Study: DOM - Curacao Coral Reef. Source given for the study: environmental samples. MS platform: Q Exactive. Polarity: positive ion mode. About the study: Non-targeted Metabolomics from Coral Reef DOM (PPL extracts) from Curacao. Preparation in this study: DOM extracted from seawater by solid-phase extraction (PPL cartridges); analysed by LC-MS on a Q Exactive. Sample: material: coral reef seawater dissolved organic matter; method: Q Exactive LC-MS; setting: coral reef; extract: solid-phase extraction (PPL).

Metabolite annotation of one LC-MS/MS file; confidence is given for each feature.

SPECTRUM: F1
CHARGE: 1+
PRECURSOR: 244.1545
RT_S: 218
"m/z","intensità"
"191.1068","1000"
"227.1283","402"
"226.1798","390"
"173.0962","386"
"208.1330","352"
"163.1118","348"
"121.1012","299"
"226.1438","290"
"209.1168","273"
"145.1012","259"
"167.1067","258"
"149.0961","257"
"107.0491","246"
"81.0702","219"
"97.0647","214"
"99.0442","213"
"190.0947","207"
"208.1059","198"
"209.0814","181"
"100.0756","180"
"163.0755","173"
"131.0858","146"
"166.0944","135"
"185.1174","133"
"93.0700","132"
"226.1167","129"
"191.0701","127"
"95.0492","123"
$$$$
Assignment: The ion is C12H22NO4+.
Fragment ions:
- m/z 81.0702 C6H9+
- m/z 93.0700 C7H9+
- m/z 95.0492 C6H7O+
- m/z 97.0647 C6H9O+
- m/z 99.0442 C5H7O2+
- m/z 107.0491 C7H7O+
- m/z 131.0858 C10H11+
- m/z 145.1012 C11H13+ (CH9NO4 lost)
- m/z 149.0961 C10H13O+ (C2H9NO3 lost)
- m/z 163.0755 C10H11O2+ (C2H11NO2 lost)
- m/z 163.1118 C11H15O+ (CH7NO3 lost)
- m/z 167.1067 C10H15O2+ (C2H7NO2 lost)
- m/z 173.0962 C12H13O+ (H9NO3 lost)
- m/z 185.1174 C10H17O3+ (C2H5NO lost)
- m/z 191.1068 C12H15O2+ (2 H2O + NH3 lost)
- m/z 208.1330 C12H18NO2+ (2 H2O lost)
- m/z 209.1168 C12H17O3+ (H2O + NH3 lost)
- m/z 226.1438 C12H20NO3+ (H2O lost)
- m/z 227.1283 C12H19O4+ (NH3 lost)

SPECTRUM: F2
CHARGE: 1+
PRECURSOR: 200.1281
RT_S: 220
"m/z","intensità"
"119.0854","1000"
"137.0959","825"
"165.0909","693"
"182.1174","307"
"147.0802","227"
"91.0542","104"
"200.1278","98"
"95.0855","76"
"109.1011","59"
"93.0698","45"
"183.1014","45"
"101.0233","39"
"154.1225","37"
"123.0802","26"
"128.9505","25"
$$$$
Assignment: The ion is C10H18NO3+.
Fragment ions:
- m/z 91.0542 C7H7+
- m/z 93.0698 C7H9+
- m/z 95.0855 C7H11+
- m/z 109.1011 C8H13+ (C2H5NO3 lost)
- m/z 119.0854 C9H11+ (CH7NO3 lost)
- m/z 137.0959 C9H13O+ (CH5NO2 lost)
- m/z 147.0802 C10H11O+ (2 H2O + NH3 lost)
- m/z 165.0909 C10H13O2+ (H2O + NH3 lost)
- m/z 182.1174 C10H16NO2+ (H2O lost)
- m/z 183.1014 C10H15O3+ (NH3 lost)
- m/z 200.1278 precursor

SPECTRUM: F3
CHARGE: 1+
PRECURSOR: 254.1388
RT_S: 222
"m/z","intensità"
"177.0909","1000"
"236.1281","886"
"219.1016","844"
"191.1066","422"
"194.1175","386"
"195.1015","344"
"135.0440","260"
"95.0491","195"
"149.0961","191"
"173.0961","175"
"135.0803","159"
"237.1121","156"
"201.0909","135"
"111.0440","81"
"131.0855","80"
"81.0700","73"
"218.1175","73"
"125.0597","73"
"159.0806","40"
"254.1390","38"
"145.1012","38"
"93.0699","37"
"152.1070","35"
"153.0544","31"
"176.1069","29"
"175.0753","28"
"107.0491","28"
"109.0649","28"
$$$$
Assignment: The ion is C13H20NO4+.
Fragment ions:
- m/z 81.0700 C6H9+
- m/z 95.0491 C6H7O+
- m/z 111.0440 C6H7O2+
- m/z 125.0597 C7H9O2+
- m/z 131.0855 C10H11+
- m/z 135.0440 C8H7O2+
- m/z 135.0803 C9H11O+
- m/z 149.0961 C10H13O+
- m/z 159.0806 C11H11O+ (C2H9NO3 lost)
- m/z 173.0961 C12H13O+ (CH7NO3 lost)
- m/z 177.0909 C11H13O2+ (C2H7NO2 lost)
- m/z 191.1066 C12H15O2+ (CH5NO2 lost)
- m/z 194.1175 C11H16NO2+ (C2H4O2 lost)
- m/z 195.1015 C11H15O3+ (C2H5NO lost)
- m/z 201.0909 C13H13O2+ (2 H2O + NH3 lost)
- m/z 218.1175 C13H16NO2+ (2 H2O lost)
- m/z 219.1016 C13H15O3+ (H2O + NH3 lost)
- m/z 236.1281 C13H18NO3+ (H2O lost)
- m/z 237.1121 C13H17O4+ (NH3 lost)
- m/z 254.1390 precursor

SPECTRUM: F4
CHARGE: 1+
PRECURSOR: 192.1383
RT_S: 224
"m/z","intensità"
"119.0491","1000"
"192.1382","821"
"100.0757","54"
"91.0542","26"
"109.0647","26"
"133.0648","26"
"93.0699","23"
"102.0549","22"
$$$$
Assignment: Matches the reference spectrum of DEET. Formula C12H17NO, ion [M+H]+, structure c1c(C)cccc1C(=O)N(CC)CC. Belongs to Benzene and substituted derivatives.
Fragment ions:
- m/z 91.0542 C7H7+ (*c1cccc(C)c1)
- m/z 100.0757 C5H10NO+ (*C(=O)N(CC)CC)
- m/z 109.0647 C7H9O+ (C5H9N lost)
- m/z 119.0491 C8H7O+ (*C(=O)c1cccc(C)c1)
- m/z 133.0648 C9H9O+ (C3H9N lost)
- m/z 192.1382 precursor

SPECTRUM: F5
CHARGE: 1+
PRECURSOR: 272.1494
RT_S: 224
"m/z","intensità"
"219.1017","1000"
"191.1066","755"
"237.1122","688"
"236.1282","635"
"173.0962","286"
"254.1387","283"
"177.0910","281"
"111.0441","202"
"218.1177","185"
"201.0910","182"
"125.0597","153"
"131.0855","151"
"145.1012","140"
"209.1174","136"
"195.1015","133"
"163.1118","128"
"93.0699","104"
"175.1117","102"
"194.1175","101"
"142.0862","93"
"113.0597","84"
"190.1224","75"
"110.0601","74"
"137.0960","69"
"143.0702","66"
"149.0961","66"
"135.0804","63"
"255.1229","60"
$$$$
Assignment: The ion is C13H22NO5+.
Fragment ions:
- m/z 93.0699 C7H9+
- m/z 110.0601 C6H8NO+
- m/z 111.0441 C6H7O2+
- m/z 113.0597 C6H9O2+
- m/z 125.0597 C7H9O2+
- m/z 131.0855 C10H11+
- m/z 135.0804 C9H11O+
- m/z 137.0960 C9H13O+
- m/z 142.0862 C7H12NO2+
- m/z 143.0702 C7H11O3+
- m/z 145.1012 C11H13+
- m/z 149.0961 C10H13O+
- m/z 163.1118 C11H15O+
- m/z 173.0962 C12H13O+ (CH9NO4 lost)
- m/z 175.1117 C12H15O+ (CH7NO4 lost)
- m/z 177.0910 C11H13O2+ (C2H9NO3 lost)
- m/z 190.1224 C12H16NO+ (CH6O4 lost)
- m/z 191.1066 C12H15O2+ (CH7NO3 lost)
- m/z 194.1175 C11H16NO2+ (C2H6O3 lost)
- m/z 195.1015 C11H15O3+ (C2H7NO2 lost)
- m/z 201.0910 C13H13O2+ (H9NO3 lost)
- m/z 209.1174 C12H17O3+ (CH5NO2 lost)
- m/z 218.1177 C13H16NO2+ (3 H2O lost)
- m/z 219.1017 C13H15O3+ (2 H2O + NH3 lost)
- m/z 236.1282 C13H18NO3+ (2 H2O lost)
- m/z 237.1122 C13H17O4+ (H2O + NH3 lost)
- m/z 254.1387 C13H20NO4+ (H2O lost)
- m/z 255.1229 C13H19O5+ (NH3 lost)

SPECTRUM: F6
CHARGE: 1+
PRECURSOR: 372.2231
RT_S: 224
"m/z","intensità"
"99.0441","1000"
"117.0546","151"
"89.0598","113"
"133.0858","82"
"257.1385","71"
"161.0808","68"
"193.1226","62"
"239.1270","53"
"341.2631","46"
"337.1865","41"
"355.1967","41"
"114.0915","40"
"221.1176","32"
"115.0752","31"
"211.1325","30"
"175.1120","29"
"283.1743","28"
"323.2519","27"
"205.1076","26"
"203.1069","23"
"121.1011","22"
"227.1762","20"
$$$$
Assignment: C15H34NO9+; most likely C15H30O9 as [M+NH4]+. No structure assigned.
Fragment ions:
- m/z 89.0598 C4H9O2+
- m/z 99.0441 C5H7O2+
- m/z 117.0546 C5H9O3+
- m/z 133.0858 C6H13O3+
- m/z 161.0808 C7H13O4+
- m/z 193.1226 C12H17O2+
- m/z 239.1270 C13H19O4+
- m/z 257.1385 C13H21O5+
- m/z 337.1865 C15H29O8+ (H2O + NH3 lost)
- m/z 355.1967 C15H31O9+ (NH3 lost)
Structure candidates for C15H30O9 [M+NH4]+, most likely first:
- O=C(O)CCOCCOCCOCCOCCOCCOCCO, p=30%
- not listed, p=70%

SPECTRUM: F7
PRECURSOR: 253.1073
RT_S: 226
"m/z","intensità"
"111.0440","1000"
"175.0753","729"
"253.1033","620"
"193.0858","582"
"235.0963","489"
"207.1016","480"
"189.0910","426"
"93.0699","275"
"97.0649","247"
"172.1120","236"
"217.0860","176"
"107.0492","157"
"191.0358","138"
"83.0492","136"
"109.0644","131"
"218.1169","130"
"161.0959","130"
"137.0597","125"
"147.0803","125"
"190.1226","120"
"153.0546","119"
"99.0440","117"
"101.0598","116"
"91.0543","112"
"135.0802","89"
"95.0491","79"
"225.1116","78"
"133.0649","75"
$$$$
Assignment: No confident match or formula.

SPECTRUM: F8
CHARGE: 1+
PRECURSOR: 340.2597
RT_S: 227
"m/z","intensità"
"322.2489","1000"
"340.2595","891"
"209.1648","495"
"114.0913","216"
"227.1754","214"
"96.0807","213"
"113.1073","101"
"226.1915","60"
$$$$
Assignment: The ion is C18H34N3O3+. Class: Lactams.
Fragment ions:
- m/z 96.0807 C6H10N+
- m/z 113.1073 C6H13N2+
- m/z 114.0913 C6H12NO+
- m/z 209.1648 C12H21N2O+
- m/z 226.1915 C12H24N3O+
- m/z 227.1754 C12H23N2O2+
- m/z 322.2489 C18H32N3O2+ (H2O lost)
- m/z 340.2595 precursor

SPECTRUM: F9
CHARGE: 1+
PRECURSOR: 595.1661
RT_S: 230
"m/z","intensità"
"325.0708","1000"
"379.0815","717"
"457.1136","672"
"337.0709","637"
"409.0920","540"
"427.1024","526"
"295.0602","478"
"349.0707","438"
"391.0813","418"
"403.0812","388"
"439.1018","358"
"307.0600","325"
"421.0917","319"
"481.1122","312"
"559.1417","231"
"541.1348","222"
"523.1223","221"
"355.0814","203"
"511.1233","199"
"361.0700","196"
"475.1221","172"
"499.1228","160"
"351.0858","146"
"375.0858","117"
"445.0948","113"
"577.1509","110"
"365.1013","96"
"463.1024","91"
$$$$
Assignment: Neutral formula C27H30O15 ([M+H]+); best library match Vicenin 2, SMILES O=c1cc(-c2ccc(O)cc2)oc2c(C3OC(CO)C(O)C(O)C3O)c(O)c(C3OC(CO)C(O)C(O)C3O)c(O)c12. Alternative with the same formula: 5,7-dihydroxy-3-(4-hydroxyphenyl)-6,8-bis[3,4,5-trihydroxy-6-(hydroxymethyl)oxan-2-yl]chromen-4-one (O=c1c(-c2ccc(O)cc2)coc2c(C3OC(CO)C(O)C(O)C3O)c(O)c(C3OC(CO)C(O)C(O)C3O)c(O)c12).
Fragment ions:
- m/z 295.0602 C17H11O5+
- m/z 307.0600 C18H11O5+
- m/z 325.0708 C18H13O6+
- m/z 337.0709 C19H13O6+
- m/z 355.0814 C19H15O7+
- m/z 365.1013 C21H17O6+
- m/z 427.1024 C22H19O9+
- m/z 457.1136 C23H21O10+
- m/z 463.1024 C25H19O9+
- m/z 481.1122 C25H21O10+
- m/z 499.1228 C25H23O11+ (C2H8O4 lost)
- m/z 511.1233 C26H23O11+ (CH8O4 lost)
- m/z 523.1223 C27H23O11+ (H8O4 lost)
- m/z 541.1348 C27H25O12+ (3 H2O lost)

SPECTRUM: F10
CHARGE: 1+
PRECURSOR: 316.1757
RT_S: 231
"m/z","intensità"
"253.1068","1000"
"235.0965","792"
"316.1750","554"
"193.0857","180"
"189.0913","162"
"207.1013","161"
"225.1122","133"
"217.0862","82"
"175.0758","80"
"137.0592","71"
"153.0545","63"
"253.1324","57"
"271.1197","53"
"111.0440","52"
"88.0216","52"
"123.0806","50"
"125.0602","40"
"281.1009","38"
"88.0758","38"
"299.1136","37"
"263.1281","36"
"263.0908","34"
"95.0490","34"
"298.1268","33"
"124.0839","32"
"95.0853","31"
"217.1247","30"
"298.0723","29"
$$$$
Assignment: C15H26NO6+; most likely C15H22O6 as [M+NH4]+. No structure assigned.
Fragment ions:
- m/z 111.0440 C6H7O2+
- m/z 123.0806 C8H11O+
- m/z 125.0602 C7H9O2+
- m/z 137.0592 C8H9O2+
- m/z 153.0545 C8H9O3+
- m/z 189.0913 C12H13O2+
- m/z 207.1013 C12H15O3+
- m/z 217.0862 C13H13O3+ (C2H13NO3 lost)
- m/z 225.1122 C12H17O4+ (C3H9NO2 lost)
- m/z 235.0965 C13H15O4+ (C2H11NO2 lost)
- m/z 253.1068 C13H17O5+ (C2H9NO lost)
- m/z 316.1750 precursor

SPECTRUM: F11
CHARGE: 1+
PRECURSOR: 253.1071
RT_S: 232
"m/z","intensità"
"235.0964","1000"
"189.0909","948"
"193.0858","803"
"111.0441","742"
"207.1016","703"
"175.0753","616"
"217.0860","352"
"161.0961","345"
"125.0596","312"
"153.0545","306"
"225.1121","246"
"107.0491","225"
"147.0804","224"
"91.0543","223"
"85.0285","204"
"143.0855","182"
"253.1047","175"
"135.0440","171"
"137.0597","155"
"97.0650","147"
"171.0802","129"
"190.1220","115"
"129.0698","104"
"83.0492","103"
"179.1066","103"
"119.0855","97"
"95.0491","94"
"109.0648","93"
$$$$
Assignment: The ion is C13H17O5+. Co-elutes with F10, which gives this ion as a fragment: possibly formed in the source.
Fragment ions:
- m/z 83.0492 C5H7O+
- m/z 85.0285 C4H5O2+
- m/z 91.0543 C7H7+
- m/z 95.0491 C6H7O+
- m/z 97.0650 C6H9O+
- m/z 107.0491 C7H7O+
- m/z 109.0648 C7H9O+
- m/z 111.0441 C6H7O2+
- m/z 119.0855 C9H11+
- m/z 125.0596 C7H9O2+
- m/z 129.0698 C10H9+
- m/z 135.0440 C8H7O2+
- m/z 137.0597 C8H9O2+
- m/z 143.0855 C11H11+
- m/z 147.0804 C10H11O+
- m/z 153.0545 C8H9O3+
- m/z 161.0961 C11H13O+ (C2H4O4 lost)
- m/z 171.0802 C12H11O+ (CH6O4 lost)
- m/z 175.0753 C11H11O2+ (C2H6O3 lost)
- m/z 179.1066 C11H15O2+ (C2H2O3 lost)
- m/z 189.0909 C12H13O2+ (CH2O2 + H2O lost)
- m/z 193.0858 C11H13O3+ (C2H4O2 lost)
- m/z 207.1016 C12H15O3+ (CH2O2 lost)
- m/z 217.0860 C13H13O3+ (2 H2O lost)
- m/z 225.1121 C12H17O4+ (CO lost)
- m/z 235.0964 C13H15O4+ (H2O lost)
- m/z 253.1047 precursor

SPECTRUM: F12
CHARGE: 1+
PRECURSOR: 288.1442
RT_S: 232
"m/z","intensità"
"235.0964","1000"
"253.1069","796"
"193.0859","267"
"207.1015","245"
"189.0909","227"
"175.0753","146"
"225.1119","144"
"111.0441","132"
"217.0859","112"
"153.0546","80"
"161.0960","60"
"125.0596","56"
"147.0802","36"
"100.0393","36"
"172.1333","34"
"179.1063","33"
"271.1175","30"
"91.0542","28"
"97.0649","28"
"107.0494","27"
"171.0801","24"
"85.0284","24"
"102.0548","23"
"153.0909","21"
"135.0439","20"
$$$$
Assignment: The ion is C13H22NO6+.
Fragment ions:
- m/z 111.0441 C6H7O2+
- m/z 125.0596 C7H9O2+
- m/z 153.0546 C8H9O3+
- m/z 161.0960 C11H13O+
- m/z 175.0753 C11H11O2+
- m/z 189.0909 C12H13O2+ (CH9NO4 lost)
- m/z 193.0859 C11H13O3+ (C2H9NO3 lost)
- m/z 207.1015 C12H15O3+ (CH7NO3 lost)
- m/z 217.0859 C13H13O3+ (H9NO3 lost)
- m/z 225.1119 C12H17O4+ (CH5NO2 lost)
- m/z 235.0964 C13H15O4+ (2 H2O + NH3 lost)
- m/z 253.1069 C13H17O5+ (H2O + NH3 lost)

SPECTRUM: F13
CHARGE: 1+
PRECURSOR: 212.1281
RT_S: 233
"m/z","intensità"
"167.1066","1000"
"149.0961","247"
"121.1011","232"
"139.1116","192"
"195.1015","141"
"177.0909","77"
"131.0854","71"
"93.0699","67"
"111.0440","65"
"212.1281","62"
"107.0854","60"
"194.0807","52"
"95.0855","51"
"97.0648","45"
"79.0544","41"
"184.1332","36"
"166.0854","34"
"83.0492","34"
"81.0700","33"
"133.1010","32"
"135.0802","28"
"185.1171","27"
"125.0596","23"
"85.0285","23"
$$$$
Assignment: The ion is C11H18NO3+.
Fragment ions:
- m/z 79.0544 C6H7+
- m/z 93.0699 C7H9+
- m/z 95.0855 C7H11+
- m/z 97.0648 C6H9O+
- m/z 107.0854 C8H11+
- m/z 111.0440 C6H7O2+
- m/z 131.0854 C10H11+ (CH7NO3 lost)
- m/z 139.1116 C9H15O+ (C2H3NO2 lost)
- m/z 149.0961 C10H13O+ (CH5NO2 lost)
- m/z 167.1066 C10H15O2+ (CH3NO lost)
- m/z 177.0909 C11H13O2+ (H2O + NH3 lost)
- m/z 195.1015 C11H15O3+ (NH3 lost)
- m/z 212.1281 precursor

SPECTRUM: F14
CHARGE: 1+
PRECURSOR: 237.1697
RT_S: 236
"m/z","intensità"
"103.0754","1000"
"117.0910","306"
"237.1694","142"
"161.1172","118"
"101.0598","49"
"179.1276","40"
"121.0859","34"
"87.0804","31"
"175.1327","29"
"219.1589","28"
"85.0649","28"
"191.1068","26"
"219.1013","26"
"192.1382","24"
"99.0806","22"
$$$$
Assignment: The ion is C11H25O5+. Class: Organooxygen compounds.
Fragment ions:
- m/z 101.0598 C5H9O2+
- m/z 103.0754 C5H11O2+
- m/z 117.0910 C6H13O2+
- m/z 161.1172 C8H17O3+ (C3H8O2 lost)
- m/z 237.1694 precursor

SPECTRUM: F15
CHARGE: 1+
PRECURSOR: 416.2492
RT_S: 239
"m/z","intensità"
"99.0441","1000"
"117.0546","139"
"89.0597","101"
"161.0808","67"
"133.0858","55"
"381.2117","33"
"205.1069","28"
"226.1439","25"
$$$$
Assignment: C17H38NO10+; most likely C17H34O10 as [M+NH4]+. No structure assigned.
Fragment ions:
- m/z 89.0597 C4H9O2+
- m/z 99.0441 C5H7O2+
- m/z 117.0546 C5H9O3+
- m/z 133.0858 C6H13O3+
- m/z 161.0808 C7H13O4+
Structure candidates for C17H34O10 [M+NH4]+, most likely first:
- O=C(O)CCOCCOCCOCCOCCOCCOCCOCCO, p=26%
- O=C(CCOCCOCCOCCOCCOCCOCCO)OCCO (in silico), p=5%
- O=C(CCOCCOCCOCCOCCO)OCCOCCOCCO (in silico), p=3%
- not listed, p=66%

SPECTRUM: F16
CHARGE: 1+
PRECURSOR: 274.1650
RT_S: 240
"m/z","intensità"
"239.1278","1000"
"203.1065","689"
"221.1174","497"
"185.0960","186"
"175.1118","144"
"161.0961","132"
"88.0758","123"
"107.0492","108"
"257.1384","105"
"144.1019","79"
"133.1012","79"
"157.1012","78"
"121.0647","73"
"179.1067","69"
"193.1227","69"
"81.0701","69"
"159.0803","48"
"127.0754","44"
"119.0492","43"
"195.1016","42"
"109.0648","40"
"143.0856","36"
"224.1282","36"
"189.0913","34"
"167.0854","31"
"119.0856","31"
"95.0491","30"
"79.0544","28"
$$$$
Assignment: C13H24NO5+; most likely C13H20O5 as [M+NH4]+. No structure assigned.
Fragment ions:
- m/z 81.0701 C6H9+
- m/z 107.0492 C7H7O+
- m/z 109.0648 C7H9O+
- m/z 119.0492 C8H7O+
- m/z 121.0647 C8H9O+
- m/z 127.0754 C7H11O2+
- m/z 133.1012 C10H13+
- m/z 157.1012 C12H13+
- m/z 159.0803 C11H11O+
- m/z 161.0961 C11H13O+
- m/z 175.1118 C12H15O+ (CH9NO4 lost)
- m/z 179.1067 C11H15O2+ (C2H9NO3 lost)
- m/z 185.0960 C13H13O+ (H11NO4 lost)
- m/z 193.1227 C12H17O2+ (CH7NO3 lost)
- m/z 195.1016 C11H15O3+ (C2H9NO2 lost)
- m/z 203.1065 C13H15O2+ (H9NO3 lost)
- m/z 221.1174 C13H17O3+ (2 H2O + NH3 lost)
- m/z 239.1278 C13H19O4+ (H2O + NH3 lost)
- m/z 257.1384 C13H21O5+ (NH3 lost)

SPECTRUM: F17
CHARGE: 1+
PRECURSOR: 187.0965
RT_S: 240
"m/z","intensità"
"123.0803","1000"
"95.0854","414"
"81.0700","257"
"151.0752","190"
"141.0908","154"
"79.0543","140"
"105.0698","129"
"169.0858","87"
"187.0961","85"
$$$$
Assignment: The ion is C9H15O4+.
Fragment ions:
- m/z 79.0543 C6H7+
- m/z 81.0700 C6H9+
- m/z 95.0854 C7H11+ (C2H4O4 lost)
- m/z 105.0698 C8H9+ (CH6O4 lost)
- m/z 123.0803 C8H11O+ (CH2O2 + H2O lost)
- m/z 141.0908 C8H13O2+ (CH2O2 lost)
- m/z 151.0752 C9H11O2+ (2 H2O lost)
- m/z 169.0858 C9H13O3+ (H2O lost)
- m/z 187.0961 precursor

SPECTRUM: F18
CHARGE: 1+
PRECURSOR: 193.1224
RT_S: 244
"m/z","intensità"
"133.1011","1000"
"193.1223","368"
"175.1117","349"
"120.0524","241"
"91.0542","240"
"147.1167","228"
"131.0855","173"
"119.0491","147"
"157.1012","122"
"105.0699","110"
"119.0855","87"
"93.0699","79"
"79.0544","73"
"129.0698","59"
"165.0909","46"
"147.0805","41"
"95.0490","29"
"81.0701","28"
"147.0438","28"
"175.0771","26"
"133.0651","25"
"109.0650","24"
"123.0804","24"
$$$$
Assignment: The ion is C12H17O2+.
Fragment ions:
- m/z 79.0544 C6H7+
- m/z 91.0542 C7H7+
- m/z 93.0699 C7H9+
- m/z 105.0699 C8H9+ (C4H8O2 lost)
- m/z 119.0491 C8H7O+ (C4H10O lost)
- m/z 119.0855 C9H11+ (C3H6O2 lost)
- m/z 129.0698 C10H9+ (C2H8O2 lost)
- m/z 131.0855 C10H11+ (C2H6O2 lost)
- m/z 133.1011 C10H13+ (C2H4O2 lost)
- m/z 147.0805 C10H11O+ (C2H6O lost)
- m/z 147.1167 C11H15+ (CH2O2 lost)
- m/z 157.1012 C12H13+ (2 H2O lost)
- m/z 165.0909 C10H13O2+ (C2H4 lost)
- m/z 175.1117 C12H15O+ (H2O lost)
- m/z 193.1223 precursor

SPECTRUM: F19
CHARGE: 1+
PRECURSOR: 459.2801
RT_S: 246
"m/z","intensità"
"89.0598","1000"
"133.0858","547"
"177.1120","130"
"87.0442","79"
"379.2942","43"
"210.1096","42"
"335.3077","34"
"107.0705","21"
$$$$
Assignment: C20H42O11, seen as [M+H]+; assigned to decaethylene glycol, OCCOCCOCCOCCOCCOCCOCCOCCOCCOCCO. Class: Organooxygen compounds.
Fragment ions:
- m/z 87.0442 C4H7O2+
- m/z 89.0598 C4H9O2+ (*CCOCCO)
- m/z 133.0858 C6H13O3+ (*CCOCCOCCO)
- m/z 177.1120 C8H17O4+ (*CCOCCOCCOCCO)
Structure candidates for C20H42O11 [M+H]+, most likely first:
- decaethylene glycol, OCCOCCOCCOCCOCCOCCOCCOCCOCCOCCO, p=91%
- not listed, p=9%

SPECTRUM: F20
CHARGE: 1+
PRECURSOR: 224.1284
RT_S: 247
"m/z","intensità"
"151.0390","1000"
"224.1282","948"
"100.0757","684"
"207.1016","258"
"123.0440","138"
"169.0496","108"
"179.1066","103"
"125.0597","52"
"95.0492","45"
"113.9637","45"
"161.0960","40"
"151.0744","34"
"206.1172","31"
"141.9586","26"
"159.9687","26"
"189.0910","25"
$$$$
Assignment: The ion is C12H18NO3+.
Fragment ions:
- m/z 95.0492 C6H7O+
- m/z 100.0757 C5H10NO+
- m/z 123.0440 C7H7O2+
- m/z 125.0597 C7H9O2+ (C5H9NO lost)
- m/z 151.0390 C8H7O3+ (C4H11N lost)
- m/z 161.0960 C11H13O+ (CH5NO2 lost)
- m/z 179.1066 C11H15O2+ (CH3NO lost)
- m/z 207.1016 C12H15O3+ (NH3 lost)
- m/z 224.1282 precursor

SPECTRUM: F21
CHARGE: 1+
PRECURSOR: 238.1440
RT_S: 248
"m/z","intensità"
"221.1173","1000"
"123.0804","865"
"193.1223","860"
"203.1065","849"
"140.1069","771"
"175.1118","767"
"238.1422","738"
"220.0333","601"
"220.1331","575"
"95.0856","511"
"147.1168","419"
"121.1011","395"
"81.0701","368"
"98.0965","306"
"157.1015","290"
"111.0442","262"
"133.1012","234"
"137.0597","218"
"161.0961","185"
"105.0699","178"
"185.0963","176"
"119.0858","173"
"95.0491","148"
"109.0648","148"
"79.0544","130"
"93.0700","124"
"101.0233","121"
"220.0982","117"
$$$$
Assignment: No annotation.

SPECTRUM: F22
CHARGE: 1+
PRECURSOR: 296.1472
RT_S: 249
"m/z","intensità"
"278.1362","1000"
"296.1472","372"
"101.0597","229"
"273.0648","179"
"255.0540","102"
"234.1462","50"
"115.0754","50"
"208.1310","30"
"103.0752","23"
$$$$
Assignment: The ion is C13H23NNaO5+. Another ion of the same compound would help confirm this.
Fragment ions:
- m/z 101.0597 C5H9O2+
- m/z 115.0754 C6H11O2+
- m/z 234.1462 C12H21NNaO2+ (CH2O3 lost)
- m/z 278.1362 C13H21NNaO4+ (H2O lost)
- m/z 296.1472 precursor
